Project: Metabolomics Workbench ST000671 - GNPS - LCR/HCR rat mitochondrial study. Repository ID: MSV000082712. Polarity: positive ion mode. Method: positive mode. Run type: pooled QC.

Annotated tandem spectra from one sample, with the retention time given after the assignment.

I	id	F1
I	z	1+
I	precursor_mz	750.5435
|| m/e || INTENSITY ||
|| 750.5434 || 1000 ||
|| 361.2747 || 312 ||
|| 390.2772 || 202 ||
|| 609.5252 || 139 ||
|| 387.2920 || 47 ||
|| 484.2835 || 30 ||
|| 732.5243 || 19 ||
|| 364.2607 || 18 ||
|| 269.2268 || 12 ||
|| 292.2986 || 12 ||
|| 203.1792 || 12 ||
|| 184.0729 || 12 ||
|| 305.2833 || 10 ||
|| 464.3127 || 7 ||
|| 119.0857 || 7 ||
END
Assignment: Likely formula C43H76NO7P ([M+H]+, ion C43H77NO7P+). Likely class: Glycerophospholipids. (p = 0.99). Retention 6.8 min.
Assigned peaks: 361.2747 C23H37O3+; 364.2607 C18H39NO4P+; 387.2920 C25H39O3+; 390.2772 C20H41NO4P+; 484.2835 C25H43NO6P+; 609.5252 C41H69O3+; 750.5434 C43H77NO7P+ (precursor)

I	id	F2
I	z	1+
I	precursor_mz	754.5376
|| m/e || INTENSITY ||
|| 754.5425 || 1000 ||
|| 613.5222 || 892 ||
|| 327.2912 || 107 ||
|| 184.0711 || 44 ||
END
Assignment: The ion is C42H77NO8P+. Likely class: Glycerophospholipids. (p = 1.00). Retention 6.7 min.
Assigned peaks: 327.2912 C20H39O3+; 613.5222 C40H69O4+; 754.5425 C42H77NO8P+ (precursor)

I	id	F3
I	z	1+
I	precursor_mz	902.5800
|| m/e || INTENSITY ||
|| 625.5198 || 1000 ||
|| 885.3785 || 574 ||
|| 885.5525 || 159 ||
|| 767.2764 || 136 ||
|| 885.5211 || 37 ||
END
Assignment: phosphatidylinositol; PI 38:5; C47H81O13P; [M+NH4]+. Retention 5.4 min.
Assigned peaks: 885.5525 C47H82O13P+ (NH3 lost)

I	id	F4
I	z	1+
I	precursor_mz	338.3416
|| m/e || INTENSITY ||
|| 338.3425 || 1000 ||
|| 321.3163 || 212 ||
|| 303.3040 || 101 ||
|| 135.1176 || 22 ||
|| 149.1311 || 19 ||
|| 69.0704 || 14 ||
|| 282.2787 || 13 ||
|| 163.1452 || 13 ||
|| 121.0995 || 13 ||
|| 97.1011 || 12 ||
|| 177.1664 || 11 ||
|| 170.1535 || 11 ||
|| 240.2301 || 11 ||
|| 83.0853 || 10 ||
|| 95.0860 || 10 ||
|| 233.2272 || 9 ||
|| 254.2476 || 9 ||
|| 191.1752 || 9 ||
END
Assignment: The ion is C22H44NO+. Likely class: Fatty Acyls. (p = 1.00). Retention 4.5 min.
Assigned peaks: 69.0704 C5H9+; 83.0853 C6H11+; 95.0860 C7H11+; 97.1011 C7H13+; 135.1176 C10H15+; 170.1535 C10H20NO+; 254.2476 C16H32NO+ (C6H12 lost); 282.2787 C18H36NO+ (C4H8 lost); 303.3040 C22H39+ (H2O + NH3 lost); 321.3163 C22H41O+ (NH3 lost); 338.3425 C22H44NO+ (precursor)

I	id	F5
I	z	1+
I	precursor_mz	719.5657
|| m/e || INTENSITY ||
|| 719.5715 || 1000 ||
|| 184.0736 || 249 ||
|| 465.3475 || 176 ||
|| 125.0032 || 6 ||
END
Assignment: Likely formula C39H79N2O7P ([M+H]+, ion C39H80N2O7P+). (p = 0.91). Retention 4.9 min.
Assigned peaks: 184.0736 C5H15NO4P+; 465.3475 C23H50N2O5P+; 719.5715 C39H80N2O7P+ (precursor)

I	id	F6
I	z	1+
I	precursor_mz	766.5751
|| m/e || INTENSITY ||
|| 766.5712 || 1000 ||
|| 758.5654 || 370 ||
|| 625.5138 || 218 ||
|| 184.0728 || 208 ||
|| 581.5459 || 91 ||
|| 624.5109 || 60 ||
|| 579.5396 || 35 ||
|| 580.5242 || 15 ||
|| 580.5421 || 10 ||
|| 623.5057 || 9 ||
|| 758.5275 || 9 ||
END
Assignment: Lipid: PC O-36:5 (C44H80NO7P, [M+H]+). Retention 6.2 min.
Assigned peaks: 184.0728 C5H15NO4P+; 624.5109 C37H71NO4P+; 766.5712 C44H81NO7P+ (precursor)

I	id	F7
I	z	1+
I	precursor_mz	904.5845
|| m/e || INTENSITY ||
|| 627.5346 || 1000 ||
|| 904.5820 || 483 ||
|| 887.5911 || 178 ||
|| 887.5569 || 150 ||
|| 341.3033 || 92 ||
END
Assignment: Likely formula C47H83O13P ([M+NH4]+, ion C47H87NO13P+). Likely class: Glycerophospholipids. (p = 0.99). Retention 5.7 min.
Assigned peaks: 627.5346 C41H71O4+; 887.5911 C47H86NO12P+•; 904.5820 C47H87NO13P+ (precursor)

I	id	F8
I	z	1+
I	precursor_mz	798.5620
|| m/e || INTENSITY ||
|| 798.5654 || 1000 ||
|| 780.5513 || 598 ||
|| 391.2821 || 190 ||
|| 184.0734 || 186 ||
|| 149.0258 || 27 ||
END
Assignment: Likely formula C44H80NO9P ([M+H]+, ion C44H81NO9P+). Likely class: Glycerophospholipids. (p = 0.91). Retention 4.8 min.
Assigned peaks: 184.0734 C5H15NO4P+; 780.5513 C44H79NO8P+ (H2O lost); 798.5654 C44H81NO9P+ (precursor)

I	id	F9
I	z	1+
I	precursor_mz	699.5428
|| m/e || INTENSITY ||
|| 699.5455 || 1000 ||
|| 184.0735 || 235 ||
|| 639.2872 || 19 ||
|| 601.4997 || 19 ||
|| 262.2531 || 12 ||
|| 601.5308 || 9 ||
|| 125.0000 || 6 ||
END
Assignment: [M+H]+ of SM 34:3;O2, C39H75N2O6P (rule-based lipid annotation). Retention 4.8 min.
Assigned peaks: 184.0735 C5H15NO4P+; 262.2531 C18H32N+; 699.5455 C39H76N2O6P+ (precursor)

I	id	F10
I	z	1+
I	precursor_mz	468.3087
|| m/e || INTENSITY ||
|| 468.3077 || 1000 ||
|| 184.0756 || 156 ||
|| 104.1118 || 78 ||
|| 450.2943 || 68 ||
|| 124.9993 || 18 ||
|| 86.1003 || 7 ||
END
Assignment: [M+H]+ of LPC 14:0, C22H46NO7P; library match, given at the level the spectrum supports. Class: lysophosphatidylcholine. Retention 1.0 min.
Assigned peaks: 124.9993 C2H6O4P+; 184.0756 C12H10NO+; 468.3077 C22H47NO7P+ (precursor)

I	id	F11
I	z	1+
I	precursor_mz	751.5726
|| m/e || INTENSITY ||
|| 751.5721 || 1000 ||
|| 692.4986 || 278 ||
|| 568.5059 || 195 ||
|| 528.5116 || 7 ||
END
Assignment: Lipid SM 36:2;O2 (C41H81N2O6P, [M+Na]+); chains and positions are not fixed. (p = 1.00). Retention 6.0 min.
Assigned peaks: 568.5059 C36H67NNaO2+; 692.4986 C38H72NNaO6P+ (C3H9N lost); 751.5721 C41H81N2NaO6P+ (precursor)

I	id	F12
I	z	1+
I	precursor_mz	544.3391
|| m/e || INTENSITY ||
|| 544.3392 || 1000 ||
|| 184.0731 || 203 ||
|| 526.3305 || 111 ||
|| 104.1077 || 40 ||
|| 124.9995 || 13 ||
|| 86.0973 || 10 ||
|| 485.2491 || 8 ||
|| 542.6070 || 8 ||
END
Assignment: lysophosphatidylcholine; LPC 20:4; C28H50NO7P; [M+H]+. Retention 1.3 min.
Assigned peaks: 86.0973 C5H12N+; 104.1077 C5H14NO+; 124.9995 C2H6O4P+; 184.0731 C5H15NO4P+; 526.3305 C28H49NO6P+ (H2O lost); 544.3392 C28H51NO7P+ (precursor)

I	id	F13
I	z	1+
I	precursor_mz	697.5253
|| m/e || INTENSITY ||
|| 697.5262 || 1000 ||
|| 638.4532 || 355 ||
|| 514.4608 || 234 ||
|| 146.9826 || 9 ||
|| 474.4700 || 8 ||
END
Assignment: Lipid SM 32:1;O2 (C37H75N2O6P, [M+Na]+); chains and positions are not fixed. (p = 0.97). Retention 5.1 min.
Assigned peaks: 638.4532 C34H66NNaO6P+ (C3H9N lost); 697.5262 C37H75N2NaO6P+ (precursor)

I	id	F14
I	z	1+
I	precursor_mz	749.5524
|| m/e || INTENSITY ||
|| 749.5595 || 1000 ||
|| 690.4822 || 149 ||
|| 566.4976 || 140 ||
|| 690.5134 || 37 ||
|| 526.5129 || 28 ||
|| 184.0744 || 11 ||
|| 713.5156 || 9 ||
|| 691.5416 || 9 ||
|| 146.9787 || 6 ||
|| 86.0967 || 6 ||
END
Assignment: Likely formula C41H79N2O6P ([M+Na]+, ion C41H79N2NaO6P+). Likely class: Sphingolipids. (p = 0.96). Retention 5.6 min.
Assigned peaks: 690.4822 C38H70NNaO6P+ (C3H9N lost); 691.5416 C40H77NaO5P+ (CH2N2O lost); 749.5595 C41H79N2NaO6P+ (precursor)

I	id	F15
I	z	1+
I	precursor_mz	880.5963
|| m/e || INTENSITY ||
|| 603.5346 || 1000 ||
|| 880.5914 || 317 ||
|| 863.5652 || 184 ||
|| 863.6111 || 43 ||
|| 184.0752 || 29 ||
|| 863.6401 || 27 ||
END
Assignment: [M+NH4]+ of PI 36:2, C45H83O13P (rule-based lipid annotation). Retention 5.8 min.
Assigned peaks: 603.5346 C39H71O4+; 863.5652 C45H84O13P+ (NH3 lost); 880.5914 C45H87NO13P+ (precursor)

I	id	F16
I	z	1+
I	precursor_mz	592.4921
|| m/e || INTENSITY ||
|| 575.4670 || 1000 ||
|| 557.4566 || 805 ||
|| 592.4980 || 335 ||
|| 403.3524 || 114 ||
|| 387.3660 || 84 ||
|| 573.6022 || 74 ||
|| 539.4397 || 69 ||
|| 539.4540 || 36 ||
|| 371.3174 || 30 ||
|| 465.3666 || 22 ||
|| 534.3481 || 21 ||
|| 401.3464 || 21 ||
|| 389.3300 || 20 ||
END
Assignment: Likely formula C36H62O5 ([M+NH4]+, ion C36H66NO5+). (p = 0.90). Retention 2.8 min.
Assigned peaks: 557.4566 C36H61O4+ (H2O + NH3 lost); 575.4670 C36H63O5+ (NH3 lost); 592.4980 C36H66NO5+ (precursor)

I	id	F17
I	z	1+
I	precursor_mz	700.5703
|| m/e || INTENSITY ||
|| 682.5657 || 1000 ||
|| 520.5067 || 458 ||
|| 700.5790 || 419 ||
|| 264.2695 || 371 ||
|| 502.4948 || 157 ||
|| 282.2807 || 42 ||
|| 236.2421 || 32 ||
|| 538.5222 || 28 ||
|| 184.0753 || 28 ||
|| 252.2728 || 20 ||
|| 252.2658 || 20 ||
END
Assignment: Head-group and chain ions give hexosylceramide: HexCer 18:1;O2/16:0, C40H77NO8, [M+H]+. Retention 6.2 min.
Assigned peaks: 264.2695 C18H34N+; 282.2807 C18H36NO+; 520.5067 C34H66NO2+; 682.5657 C40H76NO7+ (H2O lost); 700.5790 C40H78NO8+ (precursor)

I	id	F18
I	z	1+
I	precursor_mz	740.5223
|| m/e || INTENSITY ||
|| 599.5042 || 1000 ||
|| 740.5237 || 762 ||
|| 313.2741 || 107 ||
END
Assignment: The ion is C41H75NO8P+. Likely class: Glycerophospholipids. (p = 1.00). Retention 6.4 min.
Assigned peaks: 313.2741 C19H37O3+; 599.5042 C39H67O4+; 740.5237 C41H75NO8P+ (precursor)

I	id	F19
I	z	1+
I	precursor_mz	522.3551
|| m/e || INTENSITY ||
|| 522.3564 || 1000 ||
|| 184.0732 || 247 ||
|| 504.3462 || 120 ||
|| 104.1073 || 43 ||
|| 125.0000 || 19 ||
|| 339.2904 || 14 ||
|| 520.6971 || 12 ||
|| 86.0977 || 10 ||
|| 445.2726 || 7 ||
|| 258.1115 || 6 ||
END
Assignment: [M+H]+ of LPC 18:1, C26H52NO7P (rule-based lipid annotation). Retention 1.7 min.
Assigned peaks: 104.1073 C5H14NO+; 125.0000 C2H6O4P+; 184.0732 C5H15NO4P+; 339.2904 C21H39O3+; 504.3462 C26H51NO6P+ (H2O lost); 522.3564 C26H53NO7P+ (precursor)

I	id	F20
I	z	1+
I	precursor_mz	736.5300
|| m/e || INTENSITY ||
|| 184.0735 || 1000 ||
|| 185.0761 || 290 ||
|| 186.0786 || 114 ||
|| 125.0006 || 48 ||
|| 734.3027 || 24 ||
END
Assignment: Level 3: PC O-34:6 | C42H74NO7P | [M+H]+. Retention 6.6 min.
Assigned peaks: 125.0006 C2H6O4P+; 184.0735 C5H15NO4P+

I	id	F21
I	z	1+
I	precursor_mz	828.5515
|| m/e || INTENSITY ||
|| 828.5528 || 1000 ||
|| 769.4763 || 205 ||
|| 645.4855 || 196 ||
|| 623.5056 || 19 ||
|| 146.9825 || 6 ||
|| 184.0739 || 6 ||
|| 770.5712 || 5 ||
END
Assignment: Likely formula C46H80NO8P ([M+Na]+, ion C46H80NNaO8P+). Likely class: Glycerophospholipids. (p = 0.92). Retention 6.1 min.
Assigned peaks: 769.4763 C43H71NaO8P+ (C3H9N lost); 828.5528 C46H80NNaO8P+ (precursor)

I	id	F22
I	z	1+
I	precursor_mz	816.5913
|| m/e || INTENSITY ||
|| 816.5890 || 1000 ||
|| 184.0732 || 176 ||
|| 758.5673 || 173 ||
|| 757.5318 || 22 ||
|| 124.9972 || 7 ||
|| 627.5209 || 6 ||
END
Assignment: [M+H]+ of PC O-40:8, C48H82NO7P (rule-based lipid annotation). Retention 6.6 min.
Assigned peaks: 184.0732 C5H15NO4P+; 816.5890 C48H83NO7P+ (precursor)

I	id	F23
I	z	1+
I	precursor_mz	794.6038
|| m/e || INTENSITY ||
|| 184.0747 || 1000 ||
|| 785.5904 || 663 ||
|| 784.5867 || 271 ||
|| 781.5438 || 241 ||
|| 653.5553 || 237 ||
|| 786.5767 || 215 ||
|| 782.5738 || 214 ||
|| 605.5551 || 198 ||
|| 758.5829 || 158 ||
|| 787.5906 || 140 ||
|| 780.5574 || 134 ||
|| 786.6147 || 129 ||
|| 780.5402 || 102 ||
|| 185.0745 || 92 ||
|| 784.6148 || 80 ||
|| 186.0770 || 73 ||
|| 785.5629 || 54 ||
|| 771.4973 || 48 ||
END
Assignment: [M+H]+ of PC O-38:5, C46H84NO7P (rule-based lipid annotation). Retention 6.4 min.
Assigned peaks: 184.0747 C5H15NO4P+; 653.5553 C43H73O4+; 758.5829 C46H81NO5P+ (2 H2O lost)

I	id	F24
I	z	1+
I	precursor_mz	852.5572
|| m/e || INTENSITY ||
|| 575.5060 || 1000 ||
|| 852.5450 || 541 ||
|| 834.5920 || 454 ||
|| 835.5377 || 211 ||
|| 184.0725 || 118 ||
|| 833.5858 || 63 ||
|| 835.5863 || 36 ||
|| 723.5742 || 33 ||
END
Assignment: phosphatidylinositol; PI 34:2; C43H79O13P; [M+NH4]+. Sum composition; the individual chains are not resolved. Retention 5.2 min.
Assigned peaks: 575.5060 C37H67O4+; 835.5377 C43H80O13P+ (NH3 lost)

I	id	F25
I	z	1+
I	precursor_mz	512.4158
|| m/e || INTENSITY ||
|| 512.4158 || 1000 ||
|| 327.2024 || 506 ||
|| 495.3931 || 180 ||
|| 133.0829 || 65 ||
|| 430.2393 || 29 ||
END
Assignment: Likely formula C26H54O8 ([M+NH4]+, ion C26H58NO8+). Likely class: Organooxygen compounds. (p = 0.95). Retention 4.3 min.
Assigned peaks: 327.2024 C14H31O8+; 495.3931 C26H55O8+ (NH3 lost); 512.4158 C26H58NO8+ (precursor)
Ranked candidates for C26H54O8 [M+NH4]+: Dodecylheptaglycol, CCCCCCCCCCCCOCCOCCOCCOCCOCCOCCOCCO, p=0.14; CCCCCCCCCCC(C)OCCOCCOCCOCCOCCOCCOCCO (in silico), p=0.07; CCCCCCCC(CCCC)OCCOCCOCCOCCOCCOCCOCCO, p=0.06; none of these, p=0.73

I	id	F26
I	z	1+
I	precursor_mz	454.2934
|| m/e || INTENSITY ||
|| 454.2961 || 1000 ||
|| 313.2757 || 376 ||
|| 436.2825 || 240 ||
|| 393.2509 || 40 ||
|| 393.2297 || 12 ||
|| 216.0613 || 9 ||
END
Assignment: LPE 16:0, C21H44NO7P, [M+H]+; lysophosphatidylethanolamine by its class-specific fragments. Retention 1.6 min.
Assigned peaks: 313.2757 C19H37O3+; 436.2825 C21H43NO6P+ (H2O lost); 454.2961 C21H45NO7P+ (precursor)
